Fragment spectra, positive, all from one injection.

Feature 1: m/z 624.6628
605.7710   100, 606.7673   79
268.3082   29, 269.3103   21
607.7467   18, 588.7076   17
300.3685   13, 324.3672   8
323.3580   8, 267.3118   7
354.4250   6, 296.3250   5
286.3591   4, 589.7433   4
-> Unknown. Elutes at 66.3 min.

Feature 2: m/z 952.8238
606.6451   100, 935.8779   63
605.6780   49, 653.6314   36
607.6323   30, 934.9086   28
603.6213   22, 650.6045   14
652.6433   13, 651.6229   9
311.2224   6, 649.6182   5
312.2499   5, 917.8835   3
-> Unassigned. Elutes at 71.0 min.

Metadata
Organism: Homo sapiens
Mass spectrometer: LTQ Orbitrap Velos
Preparation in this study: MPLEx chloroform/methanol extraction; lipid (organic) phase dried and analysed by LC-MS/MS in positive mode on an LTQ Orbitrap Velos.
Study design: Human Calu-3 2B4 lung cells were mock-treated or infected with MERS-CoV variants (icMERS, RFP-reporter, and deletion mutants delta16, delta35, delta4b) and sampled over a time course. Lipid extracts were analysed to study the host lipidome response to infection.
Treatment: MERS-CoV delta4b mutant infection
Material: Calu-3 2B4 cells
Method: lipidomics, positive mode
Time: 18 hours
Dataset: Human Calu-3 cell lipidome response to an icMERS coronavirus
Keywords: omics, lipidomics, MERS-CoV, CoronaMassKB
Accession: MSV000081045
